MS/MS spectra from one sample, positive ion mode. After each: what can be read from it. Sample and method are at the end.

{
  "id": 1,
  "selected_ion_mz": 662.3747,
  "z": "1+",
  "peaks": [[85.0287, 35, "C4H5O2+"], [97.0284, 8, "C5H5O2+"], [127.0388, 19, "C6H7O3+"], [145.0493, 48, "C6H9O4+"], [163.0601, 15, "C6H11O5+"], [246.8455, 6], [257.2253, 100, "C19H29+"], [285.2210, 8, "C20H29O+"], [303.2310, 51, "C20H31O2+"], [321.2412, 14, "C20H33O3+"], [325.1115, 7], [363.7520, 6], [364.2818, 6], [387.9862, 5], [391.1076, 6], [409.8465, 6]]
}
C32H56NO13+; most likely C32H52O13 as [M+NH4]+. No structure assigned. It comes off at 344 s.

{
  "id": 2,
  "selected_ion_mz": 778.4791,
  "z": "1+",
  "peaks": [[87.0444, 5, "C4H7O2+"], [89.0600, 32, "C4H9O2+"], [125.0955, 2], [133.0858, 22, "C6H13O3+"], [177.1116, 7, "C8H17O4+"], [215.1273, 100, "C11H19O4+"], [241.1427, 4, "C13H21O4+"], [259.1535, 24, "C13H23O5+"], [303.1792, 20, "C15H27O6+"], [347.2059, 8, "C17H31O7+"], [391.2304, 4]]
}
C35H72NO17+; most likely C35H68O17 as [M+NH4]+. No structure assigned. It comes off at 350 s.
Structure candidates for C35H68O17 [M+NH4]+, most likely first: 0.22 O=C(O)CCCCCCCC(=O)OCCOCCOCCOCCOCCOCCOCCOCCOCCOCCOCCOCCOCCO (in silico); 0.78 none of these

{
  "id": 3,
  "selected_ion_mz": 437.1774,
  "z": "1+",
  "peaks": [[81.0701, 2], [95.0858, 9, "C7H11+"], [109.1014, 2], [122.0270, 24, "C3H8NO2S+"], [131.9936, 5], [132.0113, 4], [145.0190, 3], [151.1479, 4], [153.9989, 34, "C3H8NO2S2+"], [169.1584, 6, "C11H21O+"], [177.9988, 95, "C5H8NO2S2+"], [195.0254, 34, "C5H11N2O2S2+"], [214.1808, 3], [223.0201, 100, "C6H11N2O3S2+"], [238.1803, 2], [248.1658, 2], [266.1745, 54, "C15H24NO3+"], [419.1666, 25, "C18H31N2O5S2+"]]
}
C18H33N2O6S2+; most likely C18H32N2O6S2 as [M+H]+. No structure assigned. It comes off at 379 s.

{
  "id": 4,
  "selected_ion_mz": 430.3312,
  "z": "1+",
  "peaks": [[69.0705, 17, "C5H9+"], [97.1015, 16, "C7H13+"], [147.0439, 16, "C9H7O2+"], [149.0594, 25, "C9H9O2+"], [161.0594, 37, "C10H9O2+"], [163.0751, 46, "C10H11O2+"], [177.0544, 56, "C10H9O3+"], [177.0901, 16], [179.0699, 16, "C10H11O3+"], [189.0542, 74, "C11H9O3+"], [191.0700, 53, "C11H11O3+"], [217.0853, 27, "C13H13O3+"], [231.1011, 23, "C14H15O3+"], [371.2939, 45, "C25H39O2+"], [385.3094, 91, "C26H41O2+"], [395.2937, 19, "C27H39O2+"], [413.3042, 100, "C27H41O3+"], [430.3305, 83, "C27H44NO3+ (precursor)"]]
}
Formula only (level 4): ion C27H44NO3+; adduct uncertain. It comes off at 461 s.

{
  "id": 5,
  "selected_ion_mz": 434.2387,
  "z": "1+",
  "peaks": [[55.0549, 6, "C4H7+"], [83.0496, 41, "C5H7O+"], [85.0289, 21, "C4H5O2+"], [97.0651, 11, "C6H9O+"], [109.1012, 16, "C8H13+"], [123.1168, 11, "C9H15+"], [137.0960, 29, "C9H13O+"], [145.0498, 8, "C6H9O4+"], [153.0906, 9, "C9H13O2+"], [155.1061, 28, "C9H15O2+"], [167.1066, 20, "C10H15O2+"], [171.1012, 7, "C9H15O3+"], [183.1012, 100, "C10H15O3+"], [193.1584, 6, "C13H21O+"], [199.0964, 61, "C10H15O4+"], [209.1531, 42, "C13H21O2+"], [237.1481, 75, "C14H21O3+"], [255.1584, 8, "C14H23O4+"]]
}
C20H36NO9+; most likely C20H32O9 as [M+NH4]+. No structure assigned. It comes off at 327 s.

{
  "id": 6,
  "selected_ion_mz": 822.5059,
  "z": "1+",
  "peaks": [[73.0290, 2], [87.0446, 4], [89.0600, 37, "C4H9O2+"], [133.0857, 27, "C6H13O3+"], [177.1120, 8, "C8H17O4+"], [197.1166, 2], [215.1273, 100, "C11H19O4+"], [241.1425, 5, "C13H21O4+"], [259.1533, 24, "C13H23O5+"], [303.1795, 19, "C15H27O6+"], [337.6830, 2], [347.2061, 9, "C17H31O7+"], [391.2299, 3], [745.6154, 2], [745.7273, 2], [822.5021, 2, "C37H76NO18+ (precursor)"]]
}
C37H76NO18+; most likely C37H72O18 as [M+NH4]+. No structure assigned. It comes off at 351 s.
Structure candidates for C37H72O18 [M+NH4]+, most likely first: 0.17 O=C(O)CCCCCCCC(=O)OCCOCCOCCOCCOCCOCCOCCOCCOCCOCCOCCOCCOCCOCCO (in silico); 0.83 none of these

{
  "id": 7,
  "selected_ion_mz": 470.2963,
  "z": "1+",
  "peaks": [[89.0603, 5, "C4H9O2+"], [133.0856, 3], [215.1274, 100, "C11H19O4+"], [259.1534, 15], [303.1801, 12], [347.2062, 6], [391.2325, 2], [435.2582, 13, "C21H39O9+"], [453.2678, 2]]
}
C21H44NO10+; most likely C21H40O10 as [M+NH4]+. No structure assigned. It comes off at 339 s.
Structure candidates for C21H40O10 [M+NH4]+, most likely first: 0.21 O=C(O)CCCCCCCC(=O)OCCOCCOCCOCCOCCOCCO (in silico); 0.79 none of these

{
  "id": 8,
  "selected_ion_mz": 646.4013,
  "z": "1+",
  "peaks": [[89.0600, 23, "C4H9O2+"], [125.0960, 2], [133.0857, 17, "C6H13O3+"], [177.1118, 5, "C8H17O4+"], [215.1274, 100, "C11H19O4+"], [241.1427, 3], [259.1535, 21, "C13H23O5+"], [303.1795, 19, "C15H27O6+"], [347.2055, 6, "C17H31O7+"], [391.2312, 3], [611.3624, 4]]
}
C29H60NO14+; most likely C29H56O14 as [M+NH4]+. No structure assigned. It comes off at 347 s.
Structure candidates for C29H56O14 [M+NH4]+, most likely first: 0.16 O=C(O)CCCCCCCC(=O)OCCOCCOCCOCCOCCOCCOCCOCCOCCOCCO (in silico); 0.84 none of these

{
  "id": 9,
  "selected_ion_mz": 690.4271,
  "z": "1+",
  "peaks": [[87.0444, 3], [89.0600, 24, "C4H9O2+"], [125.0959, 2], [133.0857, 19, "C6H13O3+"], [177.1116, 4, "C8H17O4+"], [215.1273, 100, "C11H19O4+"], [241.1423, 4], [259.1535, 22, "C13H23O5+"], [303.1794, 18, "C15H27O6+"], [347.2054, 7, "C17H31O7+"], [391.2320, 3], [655.3878, 2]]
}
C31H64NO15+; most likely C31H60O15 as [M+NH4]+. No structure assigned. It comes off at 347 s.
Structure candidates for C31H60O15 [M+NH4]+, most likely first: 0.20 O=C(O)CCCCCCCC(=O)OCCOCCOCCOCCOCCOCCOCCOCCOCCOCCOCCO (in silico); 0.80 none of these

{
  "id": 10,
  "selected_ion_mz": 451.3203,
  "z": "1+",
  "peaks": [[107.0858, 26, "C8H11+"], [119.0859, 18, "C9H11+"], [121.1011, 20, "C9H13+"], [163.1481, 19, "C12H19+"], [175.1478, 27, "C13H19+"], [177.1639, 17, "C13H21+"], [187.1476, 39, "C14H19+"], [189.1634, 24, "C14H21+"], [201.1634, 27, "C15H21+"], [213.1640, 16, "C16H21+"], [217.1587, 20, "C15H21O+"], [241.1943, 44, "C18H25+"], [243.2110, 18, "C18H27+"], [387.3038, 20, "C29H39+"], [405.3146, 100, "C29H41O+"], [407.3300, 37, "C29H43O+"], [433.3101, 21, "C30H41O2+"], [451.3194, 73, "C30H43O3+ (precursor)"]]
}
The ion is C30H43O3+. It comes off at 442 s.

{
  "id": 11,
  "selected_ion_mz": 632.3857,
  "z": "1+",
  "peaks": [[53.9180, 4], [77.9779, 5], [89.0601, 25, "C4H9O2+"], [133.0858, 21, "C6H13O3+"], [201.1117, 100, "C10H17O4+"], [245.1377, 22, "C12H21O5+"], [289.1639, 25, "C14H25O6+"], [333.1903, 13, "C16H29O7+"], [367.6882, 6], [597.3425, 11]]
}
C28H58NO14+; most likely C28H54O14 as [M+NH4]+. No structure assigned. It comes off at 327 s.
Structure candidates for C28H54O14 [M+NH4]+, most likely first: 0.17 O=C(O)CCCCCCC(=O)OCCOCCOCCOCCOCCOCCOCCOCCOCCOCCO (in silico); 0.08 C=C(C)C(=O)OCCOCCOCCOCCOCCOCCOCCOCCOCCOCCOCCOCCO; 0.75 none of these

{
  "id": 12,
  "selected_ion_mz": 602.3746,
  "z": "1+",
  "peaks": [[89.0600, 18, "C4H9O2+"], [133.0857, 15, "C6H13O3+"], [177.1118, 4], [215.1274, 100, "C11H19O4+"], [241.1426, 3], [259.1534, 19, "C13H23O5+"], [303.1794, 18, "C15H27O6+"], [347.2057, 8], [391.2321, 4], [567.3364, 5, "C27H51O12+"]]
}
C27H56NO13+; most likely C27H52O13 as [M+NH4]+. No structure assigned. It comes off at 345 s.
Structure candidates for C27H52O13 [M+NH4]+, most likely first: 0.15 O=C(O)CCCCCCCC(=O)OCCOCCOCCOCCOCCOCCOCCOCCOCCO (in silico); 0.07 O=C(CCCCCCCC(=O)OCCOCCOCCOCCOCCO)OCCOCCOCCOCCO (in silico); 0.78 none of these

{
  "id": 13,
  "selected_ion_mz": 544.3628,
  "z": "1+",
  "peaks": [[69.0705, 48, "C5H9+"], [81.0704, 24, "C6H9+"], [83.0859, 18, "C6H11+"], [88.0397, 22, "C3H6NO2+"], [95.0857, 24, "C7H11+"], [107.0857, 30, "C8H11+"], [109.1012, 18, "C8H13+"], [116.0342, 19, "C4H6NO3+"], [121.1011, 14, "C9H13+"], [134.0446, 100, "C4H8NO4+"], [149.1321, 12, "C11H17+"], [157.1010, 35, "C12H13+"], [163.1479, 15, "C12H19+"], [173.0960, 45, "C12H13O+"], [175.1114, 51, "C12H15O+"], [187.1114, 21, "C13H15O+"], [191.1068, 13, "C12H15O2+"], [377.3197, 39, "C28H41+"]]
}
C32H50NO6+; most likely C32H49NO6 as [M+H]+. No structure assigned. It comes off at 458 s.

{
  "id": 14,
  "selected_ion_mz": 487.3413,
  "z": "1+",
  "peaks": [[119.0854, 3, "C9H11+"], [149.1320, 3, "C11H17+"], [161.1324, 4, "C12H17+"], [175.1478, 9, "C13H19+"], [187.1483, 6, "C14H19+"], [189.1634, 7, "C14H21+"], [193.1584, 5, "C13H21O+"], [215.1425, 4, "C15H19O+"], [217.1579, 3, "C15H21O+"], [235.1686, 4, "C15H23O2+"], [387.3047, 4, "C29H39+"], [405.3138, 9, "C29H41O+"], [423.3244, 2, "C29H43O2+"], [433.3095, 16, "C30H41O2+"], [441.3360, 3, "C29H45O3+"], [451.3198, 56, "C30H43O3+"], [469.3304, 34, "C30H45O4+"], [487.3411, 100, "C30H47O5+ (precursor)"]]
}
C30H47O5+; most likely C30H46O5 as [M+H]+. No structure assigned. Likely class: Prenol lipids. It comes off at 460 s.

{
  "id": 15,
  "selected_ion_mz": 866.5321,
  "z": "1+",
  "peaks": [[63.9163, 3], [87.0444, 6, "C4H7O2+"], [89.0599, 33, "C4H9O2+"], [110.1514, 4], [133.0857, 18, "C6H13O3+"], [177.1118, 8, "C8H17O4+"], [215.1273, 100, "C11H19O4+"], [241.1412, 6], [259.1527, 28], [303.1807, 15, "C15H27O6+"], [347.2055, 10, "C17H31O7+"], [428.3263, 5], [442.4343, 5], [472.9344, 5], [509.0894, 4], [745.6779, 9]]
}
C39H80NO19+; most likely C39H76O19 as [M+NH4]+. No structure assigned. It comes off at 352 s.
Structure candidates for C39H76O19 [M+NH4]+, most likely first: 0.20 O=C(O)CCCCCCCC(=O)OCCOCCOCCOCCOCCOCCOCCOCCOCCOCCOCCOCCOCCOCCOCCO (in silico); 0.80 none of these

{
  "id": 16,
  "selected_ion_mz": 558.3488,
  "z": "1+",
  "peaks": [[89.0600, 16, "C4H9O2+"], [133.0858, 10, "C6H13O3+"], [177.1121, 3], [215.1274, 100, "C11H19O4+"], [259.1536, 19, "C13H23O5+"], [303.1796, 18, "C15H27O6+"], [347.2051, 8], [391.2325, 3], [523.3099, 8, "C25H47O11+"]]
}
C25H52NO12+; most likely C25H48O12 as [M+NH4]+. No structure assigned. It comes off at 343 s.
Structure candidates for C25H48O12 [M+NH4]+, most likely first: 0.13 O=C(O)CCCCCCCC(=O)OCCOCCOCCOCCOCCOCCOCCOCCO (in silico); 0.09 O=C(CCCCCCCC(=O)OCCOCCOCCOCCO)OCCOCCOCCOCCO (in silico); 0.78 none of these

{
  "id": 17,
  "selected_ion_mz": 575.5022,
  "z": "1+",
  "peaks": [[57.0705, 25, "C4H9+"], [67.0548, 26, "C5H7+"], [69.0704, 13, "C5H9+"], [71.0861, 23, "C5H11+"], [81.0703, 33, "C6H9+"], [83.0859, 25, "C6H11+"], [85.1016, 17, "C6H13+"], [93.0702, 7, "C7H9+"], [95.0857, 38, "C7H11+"], [97.1013, 19, "C7H13+"], [107.0856, 9, "C8H11+"], [109.1014, 21, "C8H13+"], [121.1011, 10, "C9H13+"], [123.1171, 12, "C9H15+"], [239.2365, 7, "C16H31O+"], [263.2354, 8], [337.6510, 9], [575.5013, 100, "C37H67O4+ (precursor)"]]
}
Best ion formula, uncertain: C37H67O4+. It comes off at 443 s.

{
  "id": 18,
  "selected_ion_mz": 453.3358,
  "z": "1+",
  "peaks": [[95.0858, 28, "C7H11+"], [109.1013, 25, "C8H13+"], [119.0855, 30, "C9H11+"], [159.1165, 25, "C12H15+"], [161.1320, 25, "C12H17+"], [175.1479, 32, "C13H19+"], [177.1637, 31, "C13H21+"], [187.1478, 53, "C14H19+"], [189.1634, 70, "C14H21+"], [201.1633, 100, "C15H21+"], [203.1790, 30, "C15H23+"], [205.1582, 28, "C14H21O+"], [213.1633, 33, "C16H21+"], [219.1739, 93, "C15H23O+"], [235.1685, 37, "C15H23O2+"], [407.3300, 95, "C29H43O+"], [435.3242, 25, "C30H43O2+"], [453.3358, 57, "C30H45O3+ (precursor)"]]
}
The ion is C30H45O3+. It comes off at 446 s.

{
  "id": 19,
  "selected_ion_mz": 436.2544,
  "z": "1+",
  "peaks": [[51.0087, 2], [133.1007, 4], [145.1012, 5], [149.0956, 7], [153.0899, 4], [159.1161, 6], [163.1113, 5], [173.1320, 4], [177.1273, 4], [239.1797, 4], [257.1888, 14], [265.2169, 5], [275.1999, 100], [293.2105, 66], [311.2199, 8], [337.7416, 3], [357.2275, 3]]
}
Unassigned. It comes off at 357 s.

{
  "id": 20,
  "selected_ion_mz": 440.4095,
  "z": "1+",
  "peaks": [[62.0605, 5, "C2H8NO+"], [85.0651, 2, "C5H9O+"], [102.0914, 4, "C5H12NO+"], [148.1389, 2], [283.2623, 13, "C18H35O2+"], [300.2891, 10, "C18H38NO2+"], [340.3203, 50, "C21H42NO2+"], [440.4090, 100, "C27H54NO3+ (precursor)"]]
}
C27H54NO3+; most likely C27H53NO3 as [M+H]+. No structure assigned. Likely class: Fatty Acyls. It comes off at 451 s.
Structure candidates for C27H53NO3 [M+H]+, most likely first: 0.20 CCCCCCCCCCCCCCCC(=O)OCCN1C(C)(C)CC(O)CC1(C)C (in silico); 0.80 none of these

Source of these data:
Species: Myrtus communis
MS platform: Orbitrap Fusion
Study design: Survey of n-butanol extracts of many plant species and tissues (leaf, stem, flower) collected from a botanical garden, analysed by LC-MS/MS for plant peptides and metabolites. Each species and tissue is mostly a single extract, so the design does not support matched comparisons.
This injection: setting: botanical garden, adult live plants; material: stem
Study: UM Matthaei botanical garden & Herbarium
